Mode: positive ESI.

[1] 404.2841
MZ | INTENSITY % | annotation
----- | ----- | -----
75.0266 | 18.9 | C3H7S+
78.9931 | 1.4 | 
90.9768 | 3.5 | 
102.0549 | 3.9 | 
131.0160 | 2.5 | 
148.0423 | 2.0 | 
149.0267 | 14.6 | C5H9O3S+
158.9629 | 1.4 | 
166.0534 | 79.0 | C5H12NO3S+
216.1832 | 1.9 | 
264.2685 | 3.5 | 
294.2796 | 15.2 | C19H36NO+
310.6946 | 2.6 | 
310.7267 | 1.5 | 
326.2557 | 6.2 | 
340.2852 | 100.0 | C20H38NO3+
372.2610 | 2.1 | 
386.2730 | 3.3 | 
404.2846 | 4.4 | precursor
Call: Ion C21H42NO4S+, likely [M+H]+ of C21H41NO4S; structure open. Class: Carboxylic acids and derivatives. RT 6.5 min.
Ranked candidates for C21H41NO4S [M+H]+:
- 14% 2-(hexadecanoylamino)-4-methylsulfinylbutanoic acid, CCCCCCCCCCCCCCCC(=O)NC(CCS(C)=O)C(=O)O (in silico)
- 86% not listed

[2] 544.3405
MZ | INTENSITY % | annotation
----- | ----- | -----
86.0967 | 21.1 | C5H12N+
90.9762 | 1.1 | 
96.0837 | 1.1 | 
104.1071 | 83.2 | C5H14NO+
125.0001 | 7.2 | C2H6O4P+
181.1365 | 1.1 | 
184.0736 | 100.0 | C5H15NO4P+
310.6898 | 1.4 | 
526.3309 | 7.7 | C28H49NO6P+
544.3405 | 17.0 | precursor
Call: Level 3: LPC 20:4 | C28H50NO7P | [M+H]+. RT 5.6 min.

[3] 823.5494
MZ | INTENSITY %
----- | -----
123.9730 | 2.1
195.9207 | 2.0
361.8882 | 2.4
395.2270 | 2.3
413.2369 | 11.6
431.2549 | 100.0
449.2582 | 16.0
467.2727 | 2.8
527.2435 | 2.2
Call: No annotation. RT 5.5 min.

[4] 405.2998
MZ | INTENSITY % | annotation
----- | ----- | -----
75.0268 | 9.5 | 
95.0855 | 16.0 | C7H11+
109.1013 | 10.0 | C8H13+
119.0856 | 13.3 | C9H11+
121.1013 | 10.5 | C9H13+
145.1015 | 14.9 | C11H13+
147.1173 | 20.9 | C11H15+
149.1332 | 9.5 | C11H17+
159.1170 | 14.7 | C12H15+
161.1325 | 26.0 | C12H17+
166.0536 | 38.8 | 
167.0565 | 10.6 | 
199.1482 | 14.3 | C15H19+
201.1641 | 14.9 | C15H21+
213.1637 | 11.3 | C16H21+
215.1802 | 50.1 | C16H23+
227.1790 | 9.5 | C17H23+
295.2829 | 11.7 | 
309.2580 | 72.5 | C23H33+
319.2425 | 11.9 | C24H31+
327.2688 | 100.0 | C23H35O+
337.2526 | 33.6 | C24H33O+
341.2874 | 46.5 | 
355.2639 | 82.6 | C24H35O2+
369.2794 | 17.8 | C25H37O2+
373.2743 | 55.9 | C24H37O3+
387.2881 | 14.3 | 
405.2987 | 13.8 | precursor
Call: C25H40O4, [M+H]+: methyl (3alpha)-3-hydroxy-12-oxocholan-24-oate or an isomer (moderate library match). COC(=O)CCC(C)C1CCC2C3CCC4CC(O)CCC4(C)C3CC(=O)C12C. Belongs to Steroids and steroid derivatives. RT 6.5 min.

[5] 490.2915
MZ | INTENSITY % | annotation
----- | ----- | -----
75.0885 | 1.0 | 
81.0703 | 1.2 | 
86.0965 | 14.2 | C5H12N+
95.0855 | 1.8 | 
104.1071 | 100.0 | C5H14NO+
146.9818 | 16.2 | C2H5NaO4P+
264.2539 | 1.2 | 
285.2428 | 13.2 | C17H33O3+
307.0154 | 1.0 | 
387.1877 | 1.6 | 
431.2174 | 62.4 | C19H37NaO7P+
490.2910 | 22.7 | precursor
Call: [M+Na]+ of LPC 14:0, C22H46NO7P; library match, given at the level the spectrum supports. RT 5.1 min.

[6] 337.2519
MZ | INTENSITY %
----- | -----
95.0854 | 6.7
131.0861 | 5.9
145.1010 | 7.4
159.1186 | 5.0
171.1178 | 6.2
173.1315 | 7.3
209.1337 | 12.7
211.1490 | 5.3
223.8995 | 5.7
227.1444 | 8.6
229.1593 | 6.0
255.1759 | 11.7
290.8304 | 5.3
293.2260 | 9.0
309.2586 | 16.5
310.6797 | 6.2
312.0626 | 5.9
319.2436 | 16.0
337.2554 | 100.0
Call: No annotation. RT 5.1 min.

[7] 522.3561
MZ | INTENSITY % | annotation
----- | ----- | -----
86.0966 | 16.2 | C5H12N+
104.1071 | 76.9 | C5H14NO+
125.0000 | 7.3 | C2H6O4P+
184.0736 | 100.0 | C5H15NO4P+
258.1100 | 1.0 | 
339.2893 | 1.8 | 
504.3457 | 9.6 | C26H51NO6P+
522.3559 | 23.3 | precursor
Call: lysophosphatidylcholine; LPC 18:1; C26H52NO7P; [M+H]+. RT 6.1 min.

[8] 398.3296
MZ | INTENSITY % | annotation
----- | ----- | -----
81.0702 | 3.9 | 
85.0287 | 100.0 | C4H5O2+
93.0702 | 1.6 | 
95.0857 | 4.0 | 
105.0701 | 2.7 | 
107.0858 | 3.4 | 
109.1016 | 1.8 | 
121.1015 | 4.1 | C9H13+
133.1015 | 2.2 | 
135.1171 | 3.4 | 
144.1018 | 2.3 | 
147.1168 | 2.1 | 
149.1327 | 3.6 | 
163.1486 | 2.6 | 
175.1486 | 2.3 | 
181.1234 | 1.5 | 
189.1640 | 2.9 | 
195.1385 | 3.5 | 
201.1645 | 3.1 | 
203.1794 | 1.6 | 
215.1794 | 2.8 | 
219.2108 | 1.5 | 
229.1949 | 2.6 | 
243.2121 | 2.4 | 
321.2586 | 4.4 | 
339.2681 | 10.6 | 
357.2793 | 22.9 | 
398.3275 | 69.4 | precursor
Call: Ion C23H44NO4+, likely [M]+ of C23H44NO4; structure open. Class: Fatty Acyls. RT 5.5 min.

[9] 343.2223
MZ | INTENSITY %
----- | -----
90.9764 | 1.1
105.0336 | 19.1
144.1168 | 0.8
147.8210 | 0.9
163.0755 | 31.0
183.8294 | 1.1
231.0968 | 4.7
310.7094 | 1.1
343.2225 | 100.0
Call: Unknown. RT 6.3 min.

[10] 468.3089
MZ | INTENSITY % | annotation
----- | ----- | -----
86.0966 | 17.3 | C5H12N+
104.1071 | 88.5 | C5H14NO+
125.0000 | 6.5 | C2H6O4P+
184.0736 | 100.0 | C5H15NO4P+
258.1109 | 1.0 | 
285.2426 | 3.7 | 
450.2984 | 9.8 | C22H45NO6P+
468.3090 | 22.4 | precursor
Call: Level 3: LPC 14:0 | C22H46NO7P | [M+H]+. RT 5.1 min.

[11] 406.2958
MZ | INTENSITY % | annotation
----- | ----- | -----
105.0702 | 1.6 | 
107.0857 | 1.5 | 
119.0857 | 1.5 | 
133.1012 | 1.8 | 
145.1014 | 8.6 | C11H13+
147.1170 | 22.9 | C11H15+
157.1010 | 1.2 | 
159.1172 | 2.4 | 
161.1327 | 3.2 | 
165.1276 | 3.7 | 
185.1326 | 1.2 | 
197.1324 | 2.2 | 
199.1484 | 3.4 | 
211.1485 | 3.3 | 
213.1640 | 4.0 | C16H21+
225.1645 | 1.1 | 
229.1592 | 1.9 | 
231.1748 | 1.8 | 
243.1385 | 1.9 | 
245.1539 | 1.7 | 
283.2065 | 1.1 | 
307.2425 | 9.0 | C23H31+
317.2264 | 2.3 | 
325.2530 | 71.2 | C23H33O+
335.2374 | 9.3 | C24H31O+
353.2481 | 20.8 | C24H33O2+
371.2586 | 100.0 | C24H35O3+
389.2691 | 19.1 | C24H37O4+
Call: The ion is C24H40NO4+. RT 5.2 min.

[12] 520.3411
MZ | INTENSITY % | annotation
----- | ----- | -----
86.0967 | 18.0 | C5H12N+
95.0858 | 1.1 | 
104.1072 | 78.1 | C5H14NO+
125.0000 | 7.1 | C2H6O4P+
184.0737 | 100.0 | C5H15NO4P+
337.2740 | 1.2 | 
502.3309 | 8.0 | C26H49NO6P+
520.3407 | 20.1 | precursor
Call: [M+H]+ of LPC 18:2, C26H50NO7P (rule-based lipid annotation). RT 5.6 min.

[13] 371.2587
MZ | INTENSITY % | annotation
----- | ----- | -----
81.0700 | 3.9 | 
95.0856 | 3.7 | 
105.0701 | 7.1 | C8H9+
107.0858 | 3.5 | 
119.0856 | 5.7 | C9H11+
131.0857 | 3.6 | 
133.1010 | 5.5 | C10H13+
135.1173 | 2.9 | 
145.1015 | 26.9 | C11H13+
147.1169 | 73.2 | C11H15+
157.1018 | 2.9 | 
159.1171 | 5.8 | C12H15+
161.1324 | 9.6 | C12H17+
165.1276 | 7.6 | C11H17O+
175.1485 | 3.0 | 
197.1332 | 5.8 | C15H17+
199.1485 | 10.6 | C15H19+
211.1484 | 8.8 | C16H19+
213.1637 | 10.0 | C16H21+
215.1795 | 3.1 | 
243.1377 | 5.1 | C16H19O2+
245.1545 | 3.3 | 
265.1955 | 2.9 | 
307.2425 | 19.6 | C23H31+
325.2530 | 100.0 | C23H33O+
335.2366 | 12.1 | C24H31O+
353.2471 | 25.9 | C24H33O2+
371.2584 | 37.3 | precursor
Call: The ion is C24H35O3+. Class: Steroids and steroid derivatives. Possibly formed in the source. RT 5.2 min.

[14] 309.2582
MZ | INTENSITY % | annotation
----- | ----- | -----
81.0702 | 2.2 | C6H9+
83.0859 | 2.1 | C6H11+
93.0700 | 2.5 | C7H9+
95.0855 | 3.6 | C7H11+
105.0698 | 3.4 | C8H9+
107.0856 | 3.5 | C8H11+
109.1015 | 1.4 | 
119.0856 | 2.2 | C9H11+
121.1012 | 2.0 | C9H13+
135.1169 | 2.1 | C10H15+
145.1014 | 36.7 | C11H13+
147.1173 | 3.3 | C11H15+
149.1327 | 12.0 | C11H17+
159.1171 | 3.1 | C12H15+
161.1325 | 4.2 | C12H17+
163.1483 | 1.5 | 
199.1481 | 6.6 | C15H19+
201.1639 | 6.8 | C15H21+
213.1637 | 6.1 | C16H21+
215.1802 | 7.9 | C16H23+
227.1800 | 6.3 | C17H23+
255.2105 | 1.2 | 
309.2582 | 100.0 | precursor
Call: The ion is C23H33+. Possibly formed in the source. RT 5.0 min.

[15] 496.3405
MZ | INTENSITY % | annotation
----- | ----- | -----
86.0966 | 16.8 | C5H12N+
104.1071 | 81.5 | C5H14NO+
125.0000 | 6.7 | C2H6O4P+
184.0735 | 100.0 | C5H15NO4P+
258.1108 | 1.0 | 
313.2738 | 2.9 | 
478.3298 | 8.4 | C24H49NO6P+
496.3405 | 21.5 | precursor
Call: Fragments are those of a lysophosphatidylcholine. Mass fits LPC 16:0, C24H50NO7P, as [M+H]+. RT 5.9 min.

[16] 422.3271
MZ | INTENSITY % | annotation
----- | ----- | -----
95.0858 | 3.8 | 
107.0855 | 5.1 | C8H11+
109.1012 | 3.8 | 
119.0855 | 4.3 | C9H11+
131.0856 | 3.9 | 
133.1015 | 3.8 | 
145.1013 | 27.9 | C11H13+
147.1170 | 6.2 | C11H15+
149.1327 | 10.8 | C11H17+
159.1172 | 5.0 | C12H15+
199.1485 | 9.4 | C15H19+
201.1641 | 7.0 | C15H21+
213.1643 | 9.2 | C16H21+
215.1798 | 11.7 | C16H23+
227.1435 | 4.5 | C16H19O+
227.1792 | 5.8 | C17H23+
241.1953 | 3.8 | 
245.1534 | 5.6 | 
259.1700 | 3.9 | 
309.2581 | 100.0 | C23H33+
319.2426 | 10.2 | C24H31+
327.2686 | 3.8 | 
337.2529 | 29.4 | C24H33O+
355.2636 | 72.5 | C24H35O2+
369.2793 | 23.5 | C25H37O2+
373.2744 | 59.1 | C24H37O3+
387.2900 | 5.1 | C25H39O3+
405.3005 | 50.8 | C25H41O4+
Call: The ion is C25H44NO4+. RT 6.3 min.

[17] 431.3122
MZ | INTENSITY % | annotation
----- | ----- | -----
81.0700 | 2.4 | 
83.0857 | 4.5 | C6H11+
88.0396 | 3.2 | 
90.9768 | 20.6 | 
95.0854 | 2.5 | 
97.1014 | 3.6 | 
100.0394 | 3.0 | 
106.0501 | 48.6 | C3H8NO3+
109.1015 | 2.2 | 
116.0345 | 15.4 | C4H6NO3+
117.0662 | 2.1 | 
121.1012 | 2.4 | 
135.1173 | 4.1 | C10H15+
145.0610 | 100.0 | C5H9N2O3+
158.9642 | 15.6 | 
163.0720 | 6.7 | C5H11N2O4+
187.0719 | 5.1 | C7H11N2O4+
226.9523 | 13.4 | 
233.2266 | 3.6 | 
251.2370 | 4.7 | C17H31O+
280.2642 | 22.2 | C18H34NO+
298.2749 | 29.5 | C18H36NO2+
308.2570 | 3.0 | 
326.2696 | 37.8 | C19H36NO3+
363.1946 | 3.9 | 
395.2917 | 15.4 | C22H39N2O4+
403.1918 | 3.4 | 
413.3015 | 29.6 | C22H41N2O5+
Call: Ion C22H43N2O6+, likely [M+H]+ of C22H42N2O6; structure open. Class: Carboxylic acids and derivatives. RT 5.9 min.
Ranked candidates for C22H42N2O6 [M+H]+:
- 30% N-3-hydroxy-13-methyl-hexadecanoyl glycyl-serine, CC(C)CCCCCCCCCCCC(O)CC(=O)NCC(=O)NC(CO)C(=O)O
- 3% CCCCCCCCCCCCCCC(O)CC(=O)NCC(=O)NC(CO)C(=O)O (in silico)
- 3% CCCC(C)CCCCCCCCCC(O)CC(=O)NCC(=O)NC(CO)C(=O)O
- 64% not listed

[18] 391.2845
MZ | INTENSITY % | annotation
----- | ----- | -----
81.0701 | 3.9 | C6H9+
95.0857 | 3.9 | C7H11+
105.0701 | 3.4 | C8H9+
107.0857 | 5.1 | C8H11+
109.1013 | 5.1 | C8H13+
119.0857 | 4.0 | C9H11+
121.1013 | 4.0 | C9H13+
133.1013 | 4.0 | C10H13+
145.1013 | 36.5 | C11H13+
147.1170 | 7.0 | C11H15+
149.0236 | 4.4 | 
149.1327 | 12.7 | C11H17+
159.1171 | 5.6 | C12H15+
161.1327 | 5.0 | C12H17+
199.1483 | 9.4 | C15H19+
201.1639 | 7.7 | C15H21+
213.1641 | 8.0 | C16H21+
215.1797 | 10.3 | C16H23+
227.1441 | 3.8 | 
227.1793 | 5.6 | C17H23+
245.1538 | 5.7 | C16H21O2+
255.1748 | 4.0 | 
309.2581 | 100.0 | C23H33+
319.2426 | 8.8 | C24H31+
327.2684 | 3.4 | C23H35O+
337.2530 | 23.1 | C24H33O+
355.2636 | 59.3 | C24H35O2+
373.2743 | 28.6 | C24H37O3+
Call: 12-Ketolithocholic acid, C24H38O4, [M+H]+, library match (level 2). SMILES CC(CCC(=O)O)C1CCC2C3CCC4CC(O)CCC4(C)C3CC(=O)C12C. RT 5.1 min.

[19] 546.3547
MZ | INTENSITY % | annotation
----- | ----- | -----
86.0967 | 18.5 | C5H12N+
95.0856 | 1.1 | 
104.1071 | 79.3 | C5H14NO+
124.9998 | 6.4 | C2H6O4P+
184.0736 | 100.0 | C5H15NO4P+
287.2287 | 1.1 | 
310.6956 | 1.9 | 
350.6762 | 1.1 | 
369.0269 | 1.1 | 
464.8814 | 1.1 | 
528.3489 | 5.2 | 
546.3558 | 17.7 | precursor
Call: Fragments are those of a lysophosphatidylcholine. Mass fits LPC 20:3, C28H52NO7P, as [M+H]+. RT 5.9 min.

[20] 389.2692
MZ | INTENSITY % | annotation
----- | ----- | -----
95.0856 | 3.3 | 
105.0701 | 5.0 | C8H9+
107.0857 | 3.6 | 
119.0857 | 4.0 | 
121.1010 | 2.3 | 
145.1015 | 18.0 | C11H13+
147.1171 | 54.9 | C11H15+
157.1015 | 3.6 | 
159.1169 | 6.2 | C12H15+
161.1328 | 5.4 | C12H17+
165.1276 | 6.5 | C11H17O+
171.1175 | 2.4 | 
187.1488 | 2.4 | 
197.1328 | 5.4 | C15H17+
199.1480 | 8.4 | C15H19+
211.1487 | 5.8 | C16H19+
213.1642 | 8.7 | C16H21+
229.1598 | 2.9 | 
238.9866 | 2.2 | 
241.1582 | 2.1 | 
243.1381 | 3.4 | 
307.2422 | 13.6 | C23H31+
317.2256 | 2.4 | 
325.2531 | 100.0 | C23H33O+
335.2375 | 15.5 | C24H31O+
353.2481 | 30.4 | C24H33O2+
371.2587 | 49.9 | C24H35O3+
389.2701 | 3.1 | precursor
Call: The ion is C24H37O4+. RT 5.2 min.

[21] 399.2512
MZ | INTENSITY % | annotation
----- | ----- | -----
80.9478 | 8.1 | 
83.0857 | 28.7 | C6H11+
93.0828 | 4.7 | 
98.9843 | 13.2 | H4O4P+
101.0962 | 22.0 | C6H13O+
111.0442 | 5.4 | 
124.9995 | 5.6 | C2H6O4P+
143.0109 | 13.4 | C2H8O5P+
194.9361 | 6.1 | 
199.0731 | 100.0 | C6H16O5P+
223.0930 | 4.7 | 
246.8275 | 5.4 | 
299.1618 | 51.6 | C12H28O6P+
399.2474 | 8.1 | precursor
Call: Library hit: Tri(butoxyethyl)phosphate; C18H39O7P; [M+H]+; CCCCOCCOP(=O)(OCCOCCCC)OCCOCCCC. (Organic acids and derivatives > Organic phosphoric acids and derivatives). RT 6.3 min.

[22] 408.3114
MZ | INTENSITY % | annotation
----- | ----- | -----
95.0857 | 3.3 | C7H11+
107.0856 | 3.1 | C8H11+
109.1014 | 3.3 | C8H13+
119.0857 | 3.1 | C9H11+
121.1012 | 2.8 | C9H13+
133.1015 | 2.8 | C10H13+
145.1013 | 27.9 | C11H13+
147.1169 | 4.3 | C11H15+
149.1327 | 10.2 | C11H17+
159.1172 | 4.3 | C12H15+
161.1326 | 4.1 | C12H17+
163.1482 | 3.4 | C12H19+
187.1484 | 2.8 | C14H19+
199.1484 | 6.7 | C15H19+
201.1637 | 5.9 | C15H21+
213.1641 | 5.2 | C16H21+
215.1797 | 8.9 | C16H23+
227.1795 | 4.6 | 
245.1539 | 5.4 | 
255.1745 | 3.3 | 
259.1695 | 3.4 | 
309.2581 | 100.0 | C23H33+
319.2420 | 7.5 | 
327.2688 | 4.7 | 
337.2528 | 24.9 | C24H33O+
355.2637 | 74.6 | C24H35O2+
373.2742 | 70.6 | C24H37O3+
391.2848 | 18.4 | C24H39O4+
Call: C24H38O4, [M+NH4]+: 12-Ketolithocholic acid or an isomer (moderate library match). CC(CCC(=O)O)C1CCC2C3CCC4CC(O)CCC4(C)C3CC(=O)C12C. RT 5.1 min.

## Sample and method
Sample origin: Mus musculus
MS platform: Q Exactive
Study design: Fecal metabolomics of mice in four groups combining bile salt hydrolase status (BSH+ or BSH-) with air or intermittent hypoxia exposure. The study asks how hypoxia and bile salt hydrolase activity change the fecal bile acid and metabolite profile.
Material: feces
Title: IHCair BSH mouse fecal QE
